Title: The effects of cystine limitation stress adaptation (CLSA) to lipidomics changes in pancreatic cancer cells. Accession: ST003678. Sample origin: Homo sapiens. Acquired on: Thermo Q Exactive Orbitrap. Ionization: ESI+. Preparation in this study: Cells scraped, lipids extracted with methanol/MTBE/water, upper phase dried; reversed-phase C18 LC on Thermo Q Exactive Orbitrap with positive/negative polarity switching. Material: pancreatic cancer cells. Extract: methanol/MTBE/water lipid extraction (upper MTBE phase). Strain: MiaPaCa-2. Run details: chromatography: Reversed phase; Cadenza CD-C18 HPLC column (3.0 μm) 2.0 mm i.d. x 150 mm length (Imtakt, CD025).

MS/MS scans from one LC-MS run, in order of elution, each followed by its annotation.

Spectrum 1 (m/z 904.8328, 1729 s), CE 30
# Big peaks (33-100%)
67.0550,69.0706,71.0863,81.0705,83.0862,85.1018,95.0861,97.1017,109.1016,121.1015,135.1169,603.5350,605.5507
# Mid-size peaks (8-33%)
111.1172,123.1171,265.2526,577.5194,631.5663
triacylglycerol; TG 54:2; C57H106O6; [M+NH4]+.
Fragment ions: m/z 631.5663 C41H75O4+; m/z 605.5507 C39H73O4+; m/z 603.5350 C39H71O4+; m/z 577.5194 C37H69O4+; m/z 265.2526 C18H33O+; m/z 135.1169 C10H15+; m/z 123.1171 C9H15+; m/z 121.1015 C9H13+; m/z 111.1172 C8H15+; m/z 109.1016 C8H13+; m/z 97.1017 C7H13+; m/z 95.0861 C7H11+; m/z 85.1018 C6H13+; m/z 83.0862 C6H11+; m/z 81.0705 C6H9+; m/z 71.0863 C5H11+; m/z 69.0706 C5H9+; m/z 67.0550 C5H7+

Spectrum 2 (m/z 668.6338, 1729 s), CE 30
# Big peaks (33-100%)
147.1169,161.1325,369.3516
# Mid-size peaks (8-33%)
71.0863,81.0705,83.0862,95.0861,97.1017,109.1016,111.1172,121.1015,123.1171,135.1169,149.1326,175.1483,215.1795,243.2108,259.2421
CE 18:1, C45H78O2, [M+NH4]+; cholesteryl ester by its class-specific fragments.
Fragment ions: m/z 369.3516 C27H45+; m/z 259.2421 C19H31+; m/z 243.2108 C18H27+; m/z 215.1795 C16H23+; m/z 175.1483 C13H19+; m/z 161.1325 C12H17+; m/z 149.1326 C11H17+; m/z 147.1169 C11H15+; m/z 135.1169 C10H15+; m/z 123.1171 C9H15+; m/z 121.1015 C9H13+; m/z 111.1172 C8H15+; m/z 109.1016 C8H13+; m/z 97.1017 C7H13+; m/z 95.0861 C7H11+; m/z 83.0862 C6H11+; m/z 81.0705 C6H9+; m/z 71.0863 C5H11+

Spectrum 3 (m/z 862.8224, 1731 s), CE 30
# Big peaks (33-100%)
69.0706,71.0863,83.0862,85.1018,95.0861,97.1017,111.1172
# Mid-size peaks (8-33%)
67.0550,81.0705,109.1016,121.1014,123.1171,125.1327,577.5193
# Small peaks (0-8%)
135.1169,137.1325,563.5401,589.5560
Likely formula C55H104O5 ([M+NH4]+, ion C55H108NO5+). Class: Glycerolipids.
Fragment ions: m/z 589.5560 C39H73O3+; m/z 577.5193 C37H69O4+; m/z 563.5401 C37H71O3+; m/z 137.1325 C10H17+; m/z 135.1169 C10H15+; m/z 125.1327 C9H17+; m/z 123.1171 C9H15+; m/z 121.1014 C9H13+; m/z 111.1172 C8H15+; m/z 109.1016 C8H13+; m/z 97.1017 C7H13+; m/z 95.0861 C7H11+; m/z 85.1018 C6H13+; m/z 83.0862 C6H11+; m/z 81.0705 C6H9+; m/z 71.0863 C5H11+; m/z 69.0706 C5H9+; m/z 67.0550 C5H7+

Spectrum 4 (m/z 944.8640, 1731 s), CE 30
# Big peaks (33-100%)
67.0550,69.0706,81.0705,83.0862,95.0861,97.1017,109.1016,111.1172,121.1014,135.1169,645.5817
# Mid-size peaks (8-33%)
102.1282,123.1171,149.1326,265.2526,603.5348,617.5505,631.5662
The ion is C60H114NO6+. Class: Glycerolipids.
Fragment ions: m/z 645.5817 C42H77O4+; m/z 631.5662 C41H75O4+; m/z 617.5505 C40H73O4+; m/z 603.5348 C39H71O4+; m/z 265.2526 C18H33O+; m/z 149.1326 C11H17+; m/z 135.1169 C10H15+; m/z 123.1171 C9H15+; m/z 121.1014 C9H13+; m/z 111.1172 C8H15+; m/z 109.1016 C8H13+; m/z 97.1017 C7H13+; m/z 95.0861 C7H11+; m/z 83.0862 C6H11+; m/z 81.0705 C6H9+; m/z 69.0706 C5H9+; m/z 67.0550 C5H7+

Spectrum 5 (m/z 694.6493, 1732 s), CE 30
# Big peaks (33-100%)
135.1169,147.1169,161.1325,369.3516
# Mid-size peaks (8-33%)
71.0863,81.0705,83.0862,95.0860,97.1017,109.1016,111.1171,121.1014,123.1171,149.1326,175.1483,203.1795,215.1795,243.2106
Level 3: CE 20:2 | C47H80O2 | [M+NH4]+.
Fragment ions: m/z 369.3516 C27H45+; m/z 243.2106 C18H27+; m/z 215.1795 C16H23+; m/z 203.1795 C15H23+; m/z 175.1483 C13H19+; m/z 161.1325 C12H17+; m/z 149.1326 C11H17+; m/z 147.1169 C11H15+; m/z 135.1169 C10H15+; m/z 123.1171 C9H15+; m/z 121.1014 C9H13+; m/z 111.1171 C8H15+; m/z 109.1016 C8H13+; m/z 97.1017 C7H13+; m/z 95.0860 C7H11+; m/z 83.0862 C6H11+; m/z 81.0705 C6H9+; m/z 71.0863 C5H11+

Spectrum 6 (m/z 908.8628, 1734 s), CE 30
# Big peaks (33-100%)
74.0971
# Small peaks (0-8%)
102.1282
The ion is C57H114NO6+. Class: Glycerolipids.

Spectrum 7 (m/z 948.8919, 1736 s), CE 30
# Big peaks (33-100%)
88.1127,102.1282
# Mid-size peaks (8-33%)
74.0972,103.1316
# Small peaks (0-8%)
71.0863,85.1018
The ion is C60H118NO6+.
Fragment ions: m/z 85.1018 C6H13+

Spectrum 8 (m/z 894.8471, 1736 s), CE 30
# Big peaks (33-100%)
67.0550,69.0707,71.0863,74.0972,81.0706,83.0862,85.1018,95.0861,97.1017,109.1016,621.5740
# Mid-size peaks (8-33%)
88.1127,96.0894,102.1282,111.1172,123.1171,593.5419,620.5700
The ion is C56H112NO6+. Class: Glycerolipids.
Fragment ions: m/z 123.1171 C9H15+; m/z 111.1172 C8H15+; m/z 109.1016 C8H13+; m/z 97.1017 C7H13+; m/z 95.0861 C7H11+; m/z 85.1018 C6H13+; m/z 83.0862 C6H11+; m/z 81.0706 C6H9+; m/z 71.0863 C5H11+; m/z 69.0707 C5H9+; m/z 67.0550 C5H7+

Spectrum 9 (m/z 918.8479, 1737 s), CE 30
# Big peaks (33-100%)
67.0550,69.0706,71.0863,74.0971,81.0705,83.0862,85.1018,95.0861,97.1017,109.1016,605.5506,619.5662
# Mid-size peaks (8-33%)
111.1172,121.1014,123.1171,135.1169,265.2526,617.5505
The ion is C58H112NO6+. Class: Glycerolipids.
Fragment ions: m/z 619.5662 C40H75O4+; m/z 617.5505 C40H73O4+; m/z 605.5506 C39H73O4+; m/z 265.2526 C18H33O+; m/z 135.1169 C10H15+; m/z 123.1171 C9H15+; m/z 121.1014 C9H13+; m/z 111.1172 C8H15+; m/z 109.1016 C8H13+; m/z 97.1017 C7H13+; m/z 95.0861 C7H11+; m/z 85.1018 C6H13+; m/z 83.0862 C6H11+; m/z 81.0705 C6H9+; m/z 71.0863 C5H11+; m/z 69.0706 C5H9+; m/z 67.0550 C5H7+

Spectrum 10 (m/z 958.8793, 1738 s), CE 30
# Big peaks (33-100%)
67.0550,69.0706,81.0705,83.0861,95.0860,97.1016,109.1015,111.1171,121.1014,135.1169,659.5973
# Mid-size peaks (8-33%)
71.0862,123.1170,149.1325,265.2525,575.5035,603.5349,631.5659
Best ion formula, uncertain: C61H116NO6+.
Fragment ions: m/z 659.5973 C43H79O4+; m/z 631.5659 C41H75O4+; m/z 603.5349 C39H71O4+; m/z 575.5035 C37H67O4+; m/z 265.2525 C18H33O+; m/z 149.1325 C11H17+; m/z 135.1169 C10H15+; m/z 123.1170 C9H15+; m/z 121.1014 C9H13+; m/z 111.1171 C8H15+; m/z 109.1015 C8H13+; m/z 97.1016 C7H13+; m/z 95.0860 C7H11+; m/z 83.0861 C6H11+; m/z 81.0705 C6H9+; m/z 71.0862 C5H11+; m/z 69.0706 C5H9+; m/z 67.0550 C5H7+

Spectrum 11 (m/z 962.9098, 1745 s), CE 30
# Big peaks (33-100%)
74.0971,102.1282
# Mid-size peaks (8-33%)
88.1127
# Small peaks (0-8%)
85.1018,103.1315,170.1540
The ion is C61H120NO6+. Class: Glycerolipids.
Fragment ions: m/z 170.1540 C10H20NO+; m/z 85.1018 C6H13+

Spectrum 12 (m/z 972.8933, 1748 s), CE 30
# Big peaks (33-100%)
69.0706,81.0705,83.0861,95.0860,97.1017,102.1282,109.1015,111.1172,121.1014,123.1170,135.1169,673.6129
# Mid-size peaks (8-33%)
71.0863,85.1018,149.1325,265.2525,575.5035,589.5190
The ion is C62H118NO6+. Class: Glycerolipids.
Fragment ions: m/z 673.6129 C44H81O4+; m/z 589.5190 C38H69O4+; m/z 575.5035 C37H67O4+; m/z 265.2525 C18H33O+; m/z 149.1325 C11H17+; m/z 135.1169 C10H15+; m/z 123.1170 C9H15+; m/z 121.1014 C9H13+; m/z 111.1172 C8H15+; m/z 109.1015 C8H13+; m/z 97.1017 C7H13+; m/z 95.0860 C7H11+; m/z 85.1018 C6H13+; m/z 83.0861 C6H11+; m/z 81.0705 C6H9+; m/z 71.0863 C5H11+; m/z 69.0706 C5H9+

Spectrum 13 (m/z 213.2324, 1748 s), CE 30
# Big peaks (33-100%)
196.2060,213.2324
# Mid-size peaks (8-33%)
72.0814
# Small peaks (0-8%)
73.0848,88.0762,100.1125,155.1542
Likely formula C13H28N2 ([M+H]+, ion C13H29N2+). Class: Organonitrogen compounds.
Fragment ions: m/z 213.2324 precursor; m/z 196.2060 C13H26N+ (NH3 lost); m/z 155.1542 C9H19N2+ (C4H10 lost); m/z 100.1125 C6H14N+; m/z 72.0814 C4H10N+
Ranked candidates for C13H28N2 [M+H]+: CCCCCC=CCCCNCCCN, p=30%; CC(C)=CCCC(C)CNCCCCN, p=3%; something else, p=67%

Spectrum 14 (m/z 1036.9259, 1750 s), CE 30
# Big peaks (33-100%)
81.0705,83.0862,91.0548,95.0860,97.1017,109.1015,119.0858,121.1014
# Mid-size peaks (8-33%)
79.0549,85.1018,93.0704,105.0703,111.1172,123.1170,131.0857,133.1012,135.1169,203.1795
The ion is C67H122NO6+. Class: Glycerolipids.
Fragment ions: m/z 203.1795 C15H23+; m/z 135.1169 C10H15+; m/z 133.1012 C10H13+; m/z 131.0857 C10H11+; m/z 123.1170 C9H15+; m/z 121.1014 C9H13+; m/z 119.0858 C9H11+; m/z 111.1172 C8H15+; m/z 109.1015 C8H13+; m/z 105.0703 C8H9+; m/z 97.1017 C7H13+; m/z 95.0860 C7H11+; m/z 93.0704 C7H9+; m/z 91.0548 C7H7+; m/z 85.1018 C6H13+; m/z 83.0862 C6H11+; m/z 81.0705 C6H9+; m/z 79.0549 C6H7+

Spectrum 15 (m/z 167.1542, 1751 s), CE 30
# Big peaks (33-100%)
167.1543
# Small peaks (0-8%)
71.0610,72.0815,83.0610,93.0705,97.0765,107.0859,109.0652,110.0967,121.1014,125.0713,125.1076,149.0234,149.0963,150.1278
The ion is C10H19N2+.
Fragment ions: m/z 167.1543 precursor; m/z 150.1278 C10H16N+ (NH3 lost); m/z 125.1076 C7H13N2+ (C3H6 lost); m/z 121.1014 C9H13+ (CH6N2 lost); m/z 110.0967 C7H12N+ (C3H7N lost); m/z 107.0859 C8H11+ (C2H8N2 lost); m/z 97.0765 C5H9N2+ (C5H10 lost); m/z 93.0705 C7H9+ (C3H10N2 lost); m/z 83.0610 C4H7N2+ (C6H12 lost); m/z 72.0815 C4H10N+ (C6H9N lost); m/z 71.0610 C3H7N2+ (C7H12 lost)

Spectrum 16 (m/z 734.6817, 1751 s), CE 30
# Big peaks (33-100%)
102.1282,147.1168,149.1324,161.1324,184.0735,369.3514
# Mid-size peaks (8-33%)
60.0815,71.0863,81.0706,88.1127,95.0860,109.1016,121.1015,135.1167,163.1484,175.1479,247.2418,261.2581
The ion is best explained as C50H88NO2+.
Fragment ions: m/z 369.3514 C27H45+; m/z 261.2581 C19H33+; m/z 247.2418 C18H31+; m/z 175.1479 C13H19+; m/z 163.1484 C12H19+; m/z 161.1324 C12H17+; m/z 149.1324 C11H17+; m/z 147.1168 C11H15+; m/z 135.1167 C10H15+; m/z 121.1015 C9H13+; m/z 109.1016 C8H13+; m/z 95.0860 C7H11+; m/z 81.0706 C6H9+; m/z 71.0863 C5H11+

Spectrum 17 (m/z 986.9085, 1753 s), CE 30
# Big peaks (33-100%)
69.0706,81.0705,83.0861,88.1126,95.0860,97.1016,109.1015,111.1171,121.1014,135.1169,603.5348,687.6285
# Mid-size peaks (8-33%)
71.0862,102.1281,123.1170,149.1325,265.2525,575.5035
The ion is C63H120NO6+. Class: Glycerolipids.
Fragment ions: m/z 687.6285 C45H83O4+; m/z 603.5348 C39H71O4+; m/z 575.5035 C37H67O4+; m/z 265.2525 C18H33O+; m/z 149.1325 C11H17+; m/z 135.1169 C10H15+; m/z 123.1170 C9H15+; m/z 121.1014 C9H13+; m/z 111.1171 C8H15+; m/z 109.1015 C8H13+; m/z 97.1016 C7H13+; m/z 95.0860 C7H11+; m/z 83.0861 C6H11+; m/z 81.0705 C6H9+; m/z 71.0862 C5H11+; m/z 69.0706 C5H9+

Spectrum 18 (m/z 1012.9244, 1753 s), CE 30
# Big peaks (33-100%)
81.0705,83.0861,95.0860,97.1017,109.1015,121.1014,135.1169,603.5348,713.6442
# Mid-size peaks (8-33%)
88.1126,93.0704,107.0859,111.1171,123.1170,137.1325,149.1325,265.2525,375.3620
The ion is C65H122NO6+. Class: Glycerolipids.
Fragment ions: m/z 713.6442 C47H85O4+; m/z 603.5348 C39H71O4+; m/z 375.3620 C26H47O+; m/z 265.2525 C18H33O+; m/z 149.1325 C11H17+; m/z 137.1325 C10H17+; m/z 135.1169 C10H15+; m/z 123.1170 C9H15+; m/z 121.1014 C9H13+; m/z 111.1171 C8H15+; m/z 109.1015 C8H13+; m/z 107.0859 C8H11+; m/z 97.1017 C7H13+; m/z 95.0860 C7H11+; m/z 93.0704 C7H9+; m/z 83.0861 C6H11+; m/z 81.0705 C6H9+

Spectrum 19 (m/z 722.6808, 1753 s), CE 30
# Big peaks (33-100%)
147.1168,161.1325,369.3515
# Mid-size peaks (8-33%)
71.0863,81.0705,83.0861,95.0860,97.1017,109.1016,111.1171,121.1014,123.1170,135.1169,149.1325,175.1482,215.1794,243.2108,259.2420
CE 22:2, C49H84O2, [M+NH4]+; cholesteryl ester by its class-specific fragments. The chain is known only by its carbons and double bonds.
Fragment ions: m/z 369.3515 C27H45+; m/z 259.2420 C19H31+; m/z 243.2108 C18H27+; m/z 215.1794 C16H23+; m/z 175.1482 C13H19+; m/z 161.1325 C12H17+; m/z 149.1325 C11H17+; m/z 147.1168 C11H15+; m/z 135.1169 C10H15+; m/z 123.1170 C9H15+; m/z 121.1014 C9H13+; m/z 111.1171 C8H15+; m/z 109.1016 C8H13+; m/z 97.1017 C7H13+; m/z 95.0860 C7H11+; m/z 83.0861 C6H11+; m/z 81.0705 C6H9+; m/z 71.0863 C5H11+

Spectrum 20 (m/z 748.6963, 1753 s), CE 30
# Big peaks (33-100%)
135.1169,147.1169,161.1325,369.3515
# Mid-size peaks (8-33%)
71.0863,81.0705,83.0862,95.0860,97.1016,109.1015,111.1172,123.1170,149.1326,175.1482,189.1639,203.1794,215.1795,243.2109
cholesteryl ester; CE 24:3; C51H86O2; [M+NH4]+. The chain is known only by its carbons and double bonds.
Fragment ions: m/z 369.3515 C27H45+; m/z 243.2109 C18H27+; m/z 215.1795 C16H23+; m/z 203.1794 C15H23+; m/z 189.1639 C14H21+; m/z 175.1482 C13H19+; m/z 161.1325 C12H17+; m/z 149.1326 C11H17+; m/z 147.1169 C11H15+; m/z 135.1169 C10H15+; m/z 123.1170 C9H15+; m/z 111.1172 C8H15+; m/z 109.1015 C8H13+; m/z 97.1016 C7H13+; m/z 95.0860 C7H11+; m/z 83.0862 C6H11+; m/z 81.0705 C6H9+; m/z 71.0863 C5H11+

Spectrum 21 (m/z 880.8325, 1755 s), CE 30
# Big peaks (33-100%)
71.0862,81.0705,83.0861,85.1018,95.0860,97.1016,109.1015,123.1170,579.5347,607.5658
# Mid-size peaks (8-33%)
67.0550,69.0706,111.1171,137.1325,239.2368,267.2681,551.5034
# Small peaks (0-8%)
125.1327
[M+NH4]+ of TG 52:0, C55H106O6 (rule-based lipid annotation). Sum composition; the individual chains are not resolved.
Fragment ions: m/z 607.5658 C39H75O4+; m/z 579.5347 C37H71O4+; m/z 551.5034 C35H67O4+; m/z 267.2681 C18H35O+; m/z 239.2368 C16H31O+; m/z 137.1325 C10H17+; m/z 125.1327 C9H17+; m/z 123.1170 C9H15+; m/z 111.1171 C8H15+; m/z 109.1015 C8H13+; m/z 97.1016 C7H13+; m/z 95.0860 C7H11+; m/z 85.1018 C6H13+; m/z 83.0861 C6H11+; m/z 81.0705 C6H9+; m/z 71.0862 C5H11+; m/z 69.0706 C5H9+; m/z 67.0550 C5H7+

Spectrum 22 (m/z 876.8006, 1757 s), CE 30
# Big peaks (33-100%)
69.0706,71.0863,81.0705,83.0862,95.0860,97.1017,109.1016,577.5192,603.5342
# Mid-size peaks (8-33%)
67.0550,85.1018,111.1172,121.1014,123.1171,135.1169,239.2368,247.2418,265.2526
triacylglycerol; TG 52:2; C55H102O6; [M+NH4]+. Only the total of carbons and double bonds is known.
Fragment ions: m/z 603.5342 C39H71O4+; m/z 577.5192 C37H69O4+; m/z 265.2526 C18H33O+; m/z 247.2418 C18H31+; m/z 239.2368 C16H31O+; m/z 135.1169 C10H15+; m/z 123.1171 C9H15+; m/z 121.1014 C9H13+; m/z 111.1172 C8H15+; m/z 109.1016 C8H13+; m/z 97.1017 C7H13+; m/z 95.0860 C7H11+; m/z 85.1018 C6H13+; m/z 83.0862 C6H11+; m/z 81.0705 C6H9+; m/z 71.0863 C5H11+; m/z 69.0706 C5H9+; m/z 67.0550 C5H7+

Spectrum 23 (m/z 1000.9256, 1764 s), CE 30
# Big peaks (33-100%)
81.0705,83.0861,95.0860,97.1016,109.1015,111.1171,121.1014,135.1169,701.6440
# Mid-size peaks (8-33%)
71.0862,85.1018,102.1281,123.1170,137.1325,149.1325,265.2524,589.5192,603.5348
The ion is C64H122NO6+. Class: Glycerolipids.
Fragment ions: m/z 701.6440 C46H85O4+; m/z 603.5348 C39H71O4+; m/z 589.5192 C38H69O4+; m/z 265.2524 C18H33O+; m/z 149.1325 C11H17+; m/z 137.1325 C10H17+; m/z 135.1169 C10H15+; m/z 123.1170 C9H15+; m/z 121.1014 C9H13+; m/z 111.1171 C8H15+; m/z 109.1015 C8H13+; m/z 97.1016 C7H13+; m/z 95.0860 C7H11+; m/z 85.1018 C6H13+; m/z 83.0861 C6H11+; m/z 81.0705 C6H9+; m/z 71.0862 C5H11+

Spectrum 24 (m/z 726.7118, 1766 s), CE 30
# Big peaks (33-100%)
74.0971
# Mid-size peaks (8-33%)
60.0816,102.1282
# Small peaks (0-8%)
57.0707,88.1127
The ion is best explained as C49H92NO2+.

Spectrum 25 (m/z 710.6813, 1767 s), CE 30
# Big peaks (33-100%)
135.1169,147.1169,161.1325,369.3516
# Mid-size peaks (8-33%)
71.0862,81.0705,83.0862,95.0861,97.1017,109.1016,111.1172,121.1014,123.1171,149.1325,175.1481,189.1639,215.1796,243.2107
Level 3: CE 21:1 | C48H84O2 | [M+NH4]+.
Fragment ions: m/z 369.3516 C27H45+; m/z 243.2107 C18H27+; m/z 215.1796 C16H23+; m/z 189.1639 C14H21+; m/z 175.1481 C13H19+; m/z 161.1325 C12H17+; m/z 149.1325 C11H17+; m/z 147.1169 C11H15+; m/z 135.1169 C10H15+; m/z 123.1171 C9H15+; m/z 121.1014 C9H13+; m/z 111.1172 C8H15+; m/z 109.1016 C8H13+; m/z 97.1017 C7H13+; m/z 95.0861 C7H11+; m/z 83.0862 C6H11+; m/z 81.0705 C6H9+; m/z 71.0862 C5H11+

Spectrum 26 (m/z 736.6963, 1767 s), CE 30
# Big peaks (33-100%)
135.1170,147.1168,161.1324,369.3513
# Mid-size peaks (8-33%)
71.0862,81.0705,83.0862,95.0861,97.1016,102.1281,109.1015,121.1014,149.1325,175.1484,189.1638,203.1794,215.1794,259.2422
The ion is C50H90NO2+. Class: Steroids and steroid derivatives.
Fragment ions: m/z 369.3513 C27H45+; m/z 259.2422 C19H31+; m/z 215.1794 C16H23+; m/z 203.1794 C15H23+; m/z 189.1638 C14H21+; m/z 175.1484 C13H19+; m/z 161.1324 C12H17+; m/z 149.1325 C11H17+; m/z 147.1168 C11H15+; m/z 135.1170 C10H15+; m/z 121.1014 C9H13+; m/z 109.1015 C8H13+; m/z 97.1016 C7H13+; m/z 95.0861 C7H11+; m/z 83.0862 C6H11+; m/z 81.0705 C6H9+; m/z 71.0862 C5H11+

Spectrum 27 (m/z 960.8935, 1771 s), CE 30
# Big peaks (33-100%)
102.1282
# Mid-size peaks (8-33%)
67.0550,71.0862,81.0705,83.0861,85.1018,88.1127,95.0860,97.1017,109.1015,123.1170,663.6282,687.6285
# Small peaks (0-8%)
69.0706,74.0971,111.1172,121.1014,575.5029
The ion is C61H118NO6+. Class: Glycerolipids.
Fragment ions: m/z 687.6285 C45H83O4+; m/z 663.6282 C43H83O4+; m/z 575.5029 C37H67O4+; m/z 123.1170 C9H15+; m/z 121.1014 C9H13+; m/z 111.1172 C8H15+; m/z 109.1015 C8H13+; m/z 97.1017 C7H13+; m/z 95.0860 C7H11+; m/z 85.1018 C6H13+; m/z 83.0861 C6H11+; m/z 81.0705 C6H9+; m/z 71.0862 C5H11+; m/z 69.0706 C5H9+; m/z 67.0550 C5H7+

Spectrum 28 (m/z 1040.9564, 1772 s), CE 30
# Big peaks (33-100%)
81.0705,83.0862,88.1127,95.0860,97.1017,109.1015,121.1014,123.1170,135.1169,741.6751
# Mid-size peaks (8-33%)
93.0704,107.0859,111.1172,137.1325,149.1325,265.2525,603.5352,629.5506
The ion is C67H126NO6+. Class: Glycerolipids.
Fragment ions: m/z 741.6751 C49H89O4+; m/z 629.5506 C41H73O4+; m/z 603.5352 C39H71O4+; m/z 265.2525 C18H33O+; m/z 149.1325 C11H17+; m/z 137.1325 C10H17+; m/z 135.1169 C10H15+; m/z 123.1170 C9H15+; m/z 121.1014 C9H13+; m/z 111.1172 C8H15+; m/z 109.1015 C8H13+; m/z 107.0859 C8H11+; m/z 97.1017 C7H13+; m/z 95.0860 C7H11+; m/z 93.0704 C7H9+; m/z 83.0862 C6H11+; m/z 81.0705 C6H9+

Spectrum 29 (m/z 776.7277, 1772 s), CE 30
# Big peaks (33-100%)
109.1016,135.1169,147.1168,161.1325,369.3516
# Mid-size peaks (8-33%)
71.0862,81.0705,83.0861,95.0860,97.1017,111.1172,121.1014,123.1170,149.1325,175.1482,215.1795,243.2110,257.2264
The ion is C53H94NO2+. Class: Steroids and steroid derivatives.
Fragment ions: m/z 369.3516 C27H45+; m/z 257.2264 C19H29+; m/z 243.2110 C18H27+; m/z 215.1795 C16H23+; m/z 175.1482 C13H19+; m/z 161.1325 C12H17+; m/z 149.1325 C11H17+; m/z 147.1168 C11H15+; m/z 135.1169 C10H15+; m/z 123.1170 C9H15+; m/z 121.1014 C9H13+; m/z 111.1172 C8H15+; m/z 109.1016 C8H13+; m/z 97.1017 C7H13+; m/z 95.0860 C7H11+; m/z 83.0861 C6H11+; m/z 81.0705 C6H9+; m/z 71.0862 C5H11+
